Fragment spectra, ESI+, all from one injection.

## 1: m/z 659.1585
strong (>30%): 335.0526 [C17H12NaO6+] 659.1588 [C29H32NaO16+ precursor]
medium (5-30%): 320.0304 336.0550 347.0964
weak (<5%): 497.1067 [C23H22NaO11+]
Assignment: Ion C29H32NaO16+, likely [M+Na]+ of C29H32O16; structure open. Estimated probability 0.99. It comes off at 2.4 min.

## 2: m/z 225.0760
strong (>30%): 137.0598 [C8H9O2+ (loss of C3H4O3)] 179.0703 [C10H11O3+ (loss of CH2O2)]
medium (5-30%): 207.0654 [C11H11O4+ (loss of H2O)]
weak (<5%): 138.0632
Assignment: Ion C11H13O5+, likely [M+H]+ of C11H12O5; structure open. Estimated probability 0.99. It comes off at 2.2 min.

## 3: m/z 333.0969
strong (>30%): 195.0806 [C14H11O+] 199.0754 [C13H11O2+] 227.0705 [C14H11O3+] 241.0859 [C15H13O3+ (loss of C2H4O4)] 245.0806 [C14H13O4+ (loss of C3H4O3)] 269.0806 [C16H13O4+ (loss of CH2O2 + H2O)] 271.0958 [C16H15O4+ (loss of CH2O3)]
medium (5-30%): 171.0803 [C12H11O+] 197.0964 [C14H13O+] 201.0547 [C12H9O3+] 213.0908 [C14H13O2+] 217.0860 [C13H13O3+] 223.0755 [C15H11O2+] 229.0858 [C14H13O3+] 243.1015 [C15H15O3+ (loss of C2H2O4)] 251.0702 [C16H11O3+ (loss of CH6O4)] 297.0740 315.0851 [C17H15O6+ (loss of H2O)]
Assignment: Ion C17H17O7+, likely [M+H]+ of C17H16O7; structure open. Estimated probability 0.93. It comes off at 2.3 min.
Chance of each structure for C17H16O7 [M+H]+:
0.10 CC1=CC(=O)c2c(O)c3c(c(O)c2C1=O)C(C)OC(CC(=O)O)C3
0.90 other

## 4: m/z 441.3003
strong (>30%): 173.1326 [C13H17+] 245.0809 [C14H13O4+] 329.2110 [C21H29O3+] 441.3001 [C28H41O4+ precursor]
medium (5-30%): 83.0857 [C6H11+] 85.0285 [C4H5O2+] 95.0856 [C7H11+] 111.0805 [C7H11O+] 145.1012 [C11H13+] 203.0703 [C12H11O3+] 215.1796 [C16H23+] 227.0707 [C14H11O3+] 301.1792 [C19H25O3+] 311.2000 [C21H27O2+] 330.2144 353.2117 [C23H29O3+ (loss of C5H12O)] 407.1335 423.2898 [C28H39O3+ (loss of H2O)]
Assignment: Best ion formula, uncertain: C28H41O4+. Estimated probability 0.87. It comes off at 2.4 min.

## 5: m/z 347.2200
strong (>30%): 125.0962 [C8H13O+] 159.1170 [C12H15+] 173.0962 [C12H13O+] 187.1119 [C13H15O+] 293.1894 [C21H25O+ (loss of 3 H2O)] 311.1997 [C21H27O2+ (loss of 2 H2O)] 329.2109 [C21H29O3+ (loss of H2O)] 347.2222 [C21H31O4+ precursor]
medium (5-30%): 93.0699 [C7H9+] 121.1013 [C9H13+] 131.0856 [C10H11+] 135.1172 [C10H15+] 145.1013 [C11H13+] 151.1118 [C10H15O+] 171.0806 [C12H11O+] 184.1086 191.1072 [C12H15O2+] 205.1225 [C13H17O2+]
Assignment: The ion is C21H31O4+. Estimated probability 1.00. It comes off at 2.3 min.

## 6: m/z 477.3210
strong (>30%): 95.0492 [C6H7O+] 95.0856 [C7H11+] 113.0961 [C7H13O+] 179.1431 [C12H19O+] 301.1794 [C19H25O3+] 329.2110 [C21H29O3+] 357.2061 459.3110 [C28H43O5+ (loss of H2O)]
medium (5-30%): 83.0857 [C6H11+] 111.0805 [C7H11O+] 121.1012 [C9H13+] 139.1118 [C9H15O+] 145.1012 [C11H13+] 173.1325 [C13H17+] 219.1382 [C14H19O2+] 283.1693 311.1997 441.3003 [C28H41O4+ (loss of 2 H2O)]
Assignment: The ion is C28H45O6+. Class: Steroids and steroid derivatives. Estimated probability 1.00. It comes off at 2.3 min.

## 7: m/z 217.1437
strong (>30%): 72.0811 81.0700 [C6H9+] 107.0855 [C8H11+] 125.0962 [C8H13O+ (loss of C3H8O3)] 181.1223 [C11H17O2+ (loss of 2 H2O)]
medium (5-30%): 55.0547 [C4H7+] 67.0546 [C5H7+] 71.0495 [C4H7O+] 79.0544 [C6H7+] 83.0493 [C5H7O+] 93.0699 [C7H9+] 97.1012 [C7H13+] 118.0863 125.0598 135.1168 [C10H15+ (loss of CH6O4)] 143.0704 [C7H11O3+ (loss of C4H10O)] 163.1118 [C11H15O+ (loss of 3 H2O)] 172.1333
Assignment: The ion is C11H21O4+. Class: Oxolanes. Estimated probability 1.00. It comes off at 2.5 min.

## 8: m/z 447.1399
strong (>30%): 234.0763 [C12H12NO4+ (*N(C)c1cc2ccc(OC)c(OC)c2oc1=O)] 262.0709 [C13H12NO5+ (*C(=O)N(C)c1cc2ccc(OC)c(OC)c2oc1=O)]
medium (5-30%): 193.0497 [C10H9O4+] 206.0814 [C11H12NO3+] 263.0741
weak (<5%): 247.0475
Assignment: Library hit: Trichodermamide C; C21H22N2O9; [M+H]+; COc1ccc2cc(N(C)C(=O)C3=NOC4C(O)C=CC(O)C4(O)C3)c(=O)oc2c1OC. Belongs to Coumarins and derivatives. It comes off at 2.2 min.

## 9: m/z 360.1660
strong (>30%): 95.0492 [C6H7O+] 97.0649 [C6H9O+] 205.0858
medium (5-30%): 109.0649 [C7H9O+] 111.0442 [C6H7O2+] 117.0702 [C9H9+] 145.0643 [C10H9O+] 163.0754 [C10H11O2+] 177.0914 [C11H13O2+] 223.0977 [C12H15O4+] 283.1178 [C14H19O6+ (loss of C2H7NO2)]
weak (<5%): 159.0808 [C11H11O+]
Assignment: [M+NH4]+, C16H22O8, CC(=O)OC(C)C(C=CC(O)C(O)C1CC=CC(=O)O1)OC(C)=O, [(E)-3-acetyloxy-6,7-dihydroxy-7-(6-oxo-2,3-dihydropyran-2-yl)hept-4-en-2-yl] acetate [level 2]. It comes off at 2.2 min.

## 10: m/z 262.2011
strong (>30%): 125.0962 [C8H13O+] 181.1224 [C11H17O2+ (loss of C2H11NO2)] 199.1330 [C11H19O3+ (loss of C2H9NO)]
medium (5-30%): 55.0548 [C4H7+] 79.0547 [C6H7+] 81.0701 [C6H9+] 83.0494 [C5H7O+] 97.1013 [C7H13+] 107.0857 [C8H11+] 125.0599 [C7H9O2+] 135.1171 [C10H15+] 139.1119 [C9H15O+] 143.0705 [C7H11O3+] 153.1277 [C10H17O+] 163.1118 [C11H15O+ (loss of C2H13NO3)] 217.1437 [C11H21O4+ (loss of C2H7N)]
Assignment: Ion C13H28NO4+, likely [M+NH4]+ of C13H24O4; structure open. Estimated probability 0.98. It comes off at 2.6 min.
Chance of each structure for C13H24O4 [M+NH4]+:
0.45 ethyl homononactate, CCOC(=O)C(C)C1CCC(CC(O)CC)O1
0.55 other

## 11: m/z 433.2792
strong (>30%): 125.0962 [C8H13O+] 181.1224 [C11H17O2+] 199.1330 [C11H19O3+]
medium (5-30%): 81.0701 [C6H9+] 97.1012 [C7H13+] 107.0856 [C8H11+] 125.0599 [C7H9O2+] 135.1171 [C10H15+] 143.0704 [C7H11O3+] 163.1116 [C11H15O+] 182.1257 217.1438 [C11H21O4+]
Assignment: The ion is C22H41O8+. Estimated probability 1.00. It comes off at 2.5 min.

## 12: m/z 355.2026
strong (>30%): 144.0809 [C10H10N+] 212.1283 [C11H18NO3+] 355.2025 [C21H27N2O3+ precursor]
medium (5-30%): 224.1282 [C12H18NO3+]
weak (<5%): 145.0844
Assignment: C21H26N2O3, seen as [M+H]+. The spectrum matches Yohimbine, c12ccccc1c1c([nH]2)C2CC3C(CCC(O)C3C(=O)OC)CN2CC1 (MSI level 2). It comes off at 2.2 min.

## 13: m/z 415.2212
strong (>30%): 174.0915 [C11H12NO+] 254.1387 [C13H20NO4+] 415.2232 [C23H31N2O5+ precursor]
medium (5-30%): 188.1074 [C12H14NO+] 242.1390 [C12H20NO4+]
weak (<5%): 89.0598 175.0947 222.1134 [C12H16NO3+] 357.2435
Assignment: Tentative: Methyle reserpate (C23H30N2O5, [M+H]+), COC(=O)C1C2CC3c4[nH]c5cc(OC)ccc5c4CCN3CC2CC(O)C1OC, or a close isomer. It comes off at 2.6 min.

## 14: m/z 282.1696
strong (>30%): 69.0339 [C4H5O+] 97.0284 [C5H5O2+] 105.0700 [C8H9+] 107.0490 [C7H7O+] 131.0856 [C10H11+] 133.0650 [C9H9O+] 143.0857 [C11H11+] 157.1014 [C12H13+] 183.1170 [C14H15+ (loss of CH9NO4)] 201.1274 [C14H17O+ (loss of CH7NO3)] 229.1225 [C15H17O2+ (loss of 2 H2O + NH3)]
medium (5-30%): 93.0703 [C7H9+] 117.0701 [C9H9+] 155.0855 [C12H11+] 168.0933 [C13H12+•] 179.0706 [C10H11O3+] 203.1074 [C13H15O2+ (loss of C2H9NO2)] 211.1119 [C15H15O+ (loss of H9NO3)]
Assignment: Ion C15H24NO4+, likely [M+NH4]+ of C15H20O4; structure open. Estimated probability 0.99. It comes off at 2.6 min.

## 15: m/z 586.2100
strong (>30%): 107.0492 [C7H7O+] 167.0341 [C8H7O4+]
medium (5-30%): 71.0495 [C4H7O+] 85.0285 [C4H5O2+] 119.0492 [C8H7O+] 121.0648 [C8H9O+] 129.0546 [C6H9O3+] 161.0596 [C10H9O2+] 353.1020 371.1141
weak (<5%): 187.0761 [C12H11O2+] 209.0447 [C10H9O5+]
Assignment: Ion C26H36NO14+, likely [M+NH4]+ of C26H32O14; structure open. Estimated probability 0.99. It comes off at 2.5 min.

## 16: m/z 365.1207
strong (>30%): 305.0991 [C14H18NaO6+ (loss of C2H4O2)] 365.1208 [C16H22NaO8+ precursor]
medium (5-30%): 95.0493 [C6H7O+] 97.0652 [C6H9O+] 131.0491 149.0208 [C6H6NaO3+] 245.0797 [C12H14NaO4+] 306.1045
weak (<5%): 205.0859 [C12H13O3+] 224.9398
Assignment: C16H22O8, [M+Na]+: [(E)-3-acetyloxy-6,7-dihydroxy-7-(6-oxo-2,3-dihydropyran-2-yl)hept-4-en-2-yl] acetate or an isomer (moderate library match). CC(=O)OC(C)C(C=CC(O)C(O)C1CC=CC(=O)O1)OC(C)=O. Class: Organic acids and derivatives > Carboxylic acids and derivatives. It comes off at 2.2 min.

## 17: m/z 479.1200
strong (>30%): 317.0656 [C16H13O7+]
medium (5-30%): 69.0339 [C4H5O+] 85.0285 [C4H5O2+] 97.0285 [C5H5O2+] 107.0492 115.0391 281.1358 318.0691
Assignment: Putatively Isorhamnetin-3-O-glucoside (C22H22O12, [M+H]+): COc1cc(-c2oc3cc(O)cc(O)c3c(=O)c2OC2OC(CO)C(O)C(O)C2O)ccc1O Stereochemistry is not determined. It comes off at 2.6 min.

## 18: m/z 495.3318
strong (>30%): 95.0491 [C6H7O+] 95.0856 [C7H11+] 111.0805 [C7H11O+] 121.1012 [C9H13+] 145.1013 [C11H13+] 179.1431 [C12H19O+] 219.1381 [C14H19O2+] 329.2108 357.2063 371.2219 459.3109 [C28H43O5+ (loss of 2 H2O)]
medium (5-30%): 83.0857 [C6H11+] 93.0700 [C7H9+] 113.0961 [C7H13O+] 139.1117 [C9H15O+] 173.0962 [C12H13O+] 173.1325 [C13H17+] 311.1998
Assignment: [M+H]+ of C28H46O7; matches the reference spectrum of CC(CC(O)C(C)(O)C1CCC2(O)C3=C(CCC12C)C1(C)CC(O)C(O)CC1C(=O)C3)C(C)(C)O. It comes off at 2.3 min.

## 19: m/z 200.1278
strong (>30%): 72.0811 [C4H10N+]
medium (5-30%): 55.0548 [C4H7+] 81.0701 [C6H9+] 90.9478 107.0857 [C8H11+ (loss of C2H7NO3)] 118.9427 125.0962 [C8H13O+ (loss of C2H5NO2)] 128.9508 135.9455 136.9534 146.9614 153.9561 158.9615 172.1334 [C9H18NO2+ (loss of CO)] 177.9561
weak (<5%): 88.9686 97.1012 [C7H13+]
Assignment: The ion is C10H18NO3+. Class: Carboxylic acids and derivatives. Estimated probability 0.99. It comes off at 2.4 min.

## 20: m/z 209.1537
strong (>30%): 133.1012 [C10H13+ (loss of C3H8O2)] 137.0962 [C9H13O+ (loss of C4H8O)] 203.9386
medium (5-30%): 84.9599 107.0856 [C8H11+] 109.0648 [C7H9O+] 109.1015 [C8H13+] 121.1018 [C9H13+ (loss of C4H8O2)] 123.0806 [C8H11O+ (loss of C5H10O)] 135.0807 [C9H11O+ (loss of C4H10O)] 149.1330 [C11H17+ (loss of C2H4O2)] 150.9511 151.1116 [C10H15O+ (loss of C3H6O)] 165.1277 [C11H17O+ (loss of C2H4O)] 173.1327 [C13H17+ (loss of 2 H2O)] 185.9283 185.9646 186.9658
Assignment: The ion is C13H21O2+. Estimated probability 1.00. It comes off at 2.1 min.
Chance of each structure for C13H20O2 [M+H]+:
0.35 CC1=CC(=O)CC(C)(C)C1C=CC(C)O
0.65 other

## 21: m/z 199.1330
strong (>30%): 55.0548 [C4H7+] 72.0811 79.0545 [C6H7+] 81.0701 [C6H9+] 97.1012 [C7H13+] 107.0856 [C8H11+ (loss of C3H8O3)] 125.0962 [C8H13O+ (loss of C3H6O2)]
medium (5-30%): 57.0340 [C3H5O+] 67.0546 [C5H7+] 69.0702 [C5H9+] 83.0493 [C5H7O+] 85.0649 [C5H9O+] 93.0700 [C7H9+] 128.9508 135.1169 [C10H15+ (loss of CH2O2 + H2O)] 139.1119 [C9H15O+ (loss of C2H4O2)] 146.9615 181.1227 [C11H17O2+ (loss of H2O)]
Assignment: The ion is C11H19O3+. Estimated probability 1.00. It comes off at 2.5 min.

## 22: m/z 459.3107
strong (>30%): 83.0857 [C6H11+] 95.0856 [C7H11+] 111.0805 [C7H11O+] 113.0961 [C7H13O+] 147.0441 [C9H7O2+] 152.0343 173.1326 [C13H17+] 179.1431 [C12H19O+] 301.1795 [C19H25O3+] 311.1999 [C21H27O2+] 329.2109 [C21H29O3+] 371.2221 [C23H31O4+ (loss of C5H12O)] 441.3004 [C28H41O4+ (loss of H2O)] 459.3108 [C28H43O5+ precursor]
medium (5-30%): 123.0805 [C8H11O+] 173.0965 [C12H13O+] 347.2220 [C21H31O4+] 357.2063 [C22H29O4+]
Assignment: The ion is C28H43O5+. Estimated probability 1.00. It comes off at 2.3 min.

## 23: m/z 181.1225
strong (>30%): 55.0548 [C4H7+] 79.0544 [C6H7+] 81.0700 [C6H9+] 83.0493 [C5H7O+ (loss of C6H10O)] 93.0699 [C7H9+ (loss of C4H8O2)] 107.0856 [C8H11+ (loss of C3H6O2)] 125.0962 [C8H13O+ (loss of C3H4O)]
medium (5-30%): 57.0340 [C3H5O+] 67.0546 [C5H7+] 69.0702 [C5H9+] 71.0494 [C4H7O+] 97.1012 [C7H13+ (loss of C4H4O2)] 121.1012 [C9H13+ (loss of C2H4O2)] 135.1169 [C10H15+ (loss of CH2O2)] 137.0963 [C9H13O+ (loss of C2H4O)] 139.1118 [C9H15O+ (loss of C2H2O)] 163.1118 [C11H15O+ (loss of H2O)] 181.1222 [C11H17O2+ precursor]
Assignment: The ion is C11H17O2+. Estimated probability 1.00. It comes off at 2.5 min.

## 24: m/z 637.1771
strong (>30%): 313.0702 [C17H13O6+] 475.1239 [C23H23O11+]
medium (5-30%): 85.0285 298.0466 314.0735 476.1273
Assignment: Neutral formula C29H32O16 ([M+H]+); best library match Germanasim E, SMILES c1(OC)c2c(cc3occ(-c4ccc(OC5OC(COC6OC(CO)C(O)C(O)C6O)C(O)C(O)C5O)cc4)c(=O)c13)OCO2. Isomers are not excluded. It comes off at 2.5 min.

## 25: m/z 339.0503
strong (>30%): 339.0504 [C18H11O7+ precursor]
medium (5-30%): 237.0546 [C15H9O3+] 253.0495 [C15H9O4+ (loss of C3H2O3)] 265.0493 [C16H9O4+ (loss of C2H2O3)] 293.0440 [C17H9O5+ (loss of CH2O2)] 321.0393
weak (<5%): 163.0387 177.0547 209.0601 [C14H9O2+] 221.0597 [C15H9O2+] 249.0544 [C16H9O3+ (loss of C2H2O4)] 251.0339 266.0527 277.0495 [C17H9O4+ (loss of CH2O3)] 297.0395 [C16H9O6+ (loss of C2H2O)] 311.0551 [C17H11O6+ (loss of CO)] 313.0699 322.0430
Assignment: Ion C18H11O7+, likely [M+H]+ of C18H10O7; structure open. Estimated probability 0.91. It comes off at 2.3 min.

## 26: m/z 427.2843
strong (>30%): 69.0701 [C5H9+] 265.1590 [C19H21O+] 283.1692 [C19H23O2+] 301.1788 [C19H25O3+] 409.2748 [C27H37O3+ (loss of H2O)]
medium (5-30%): 81.0701 [C6H9+] 97.0650 [C6H9O+] 99.0806 [C6H11O+] 125.0964 [C8H13O+] 207.1171 [C16H15+] 247.1480 284.1735 391.2643 [C27H35O2+ (loss of 2 H2O)] 427.2844 [C27H39O4+ precursor]
weak (<5%): 109.1013 [C8H13+] 169.1015 [C13H13+] 195.1162 [C15H15+] 235.1494 [C18H19+]
Assignment: The ion is C27H39O4+. Estimated probability 0.96. It comes off at 2.5 min.

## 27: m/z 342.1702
strong (>30%): 178.0864 [C10H12NO2+] 342.1703 [C20H24NO4+ precursor]
medium (5-30%): 151.0754 [C9H11O2+] 179.0898
Assignment: The ion is C20H24NO4+. Class: Protoberberine alkaloids and derivatives. Estimated probability 1.00. It comes off at 2.2 min.

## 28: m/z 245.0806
strong (>30%): 175.0390 [C10H7O3+ (loss of C4H6O)] 245.0807 [C14H13O4+ precursor]
medium (5-30%): 84.9600 97.1015 125.0964 162.9736 177.0551 [C10H9O3+ (loss of C4H4O)] 180.9847 185.0599 [C12H9O2+ (loss of C2H4O2)] 189.0555 [C11H9O3+ (loss of C3H4O)] 189.1120 192.0550 202.0110 203.0702 [C12H11O3+ (loss of C2H2O)] 211.0156 217.0861 [C13H13O3+ (loss of CO)] 227.0714 [C14H11O3+ (loss of H2O)]
weak (<5%): 227.1288
Assignment: The ion is C14H13O4+. Estimated probability 0.99. It comes off at 2.4 min.
Chance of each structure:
0.28 Khellactone, CC1(C)Oc2ccc3ccc(=O)oc3c2C(O)C1O as [M+H-H2O]+
0.11 CC1(C)Oc2ccc3ccc(=O)oc3c2CC1=O as [M+H]+
0.07 7-methoxy-3,4-dihydro-2H-xanthene-1,9-dione, COc1ccc2oc3c(c(=O)c2c1)C(=O)CCC3 as [M+H]+
0.54 other

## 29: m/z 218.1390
strong (>30%): 72.0811 [C4H10N+] 118.0863 [C5H12NO2+] 172.1333 [C9H18NO2+ (loss of CH2O2)]
Assignment: The ion is C10H20NO4+. Class: Carboxylic acids and derivatives. Estimated probability 1.00. It comes off at 2.4 min.

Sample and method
MS platform: Q-Exactive plus
Study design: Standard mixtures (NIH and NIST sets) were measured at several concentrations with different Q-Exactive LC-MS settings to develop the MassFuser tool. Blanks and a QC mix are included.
Run details: material: NIH standard mixture; dose: concentration level 1; method: MS1 resolution 17K, TOP4; run type: standard
Title: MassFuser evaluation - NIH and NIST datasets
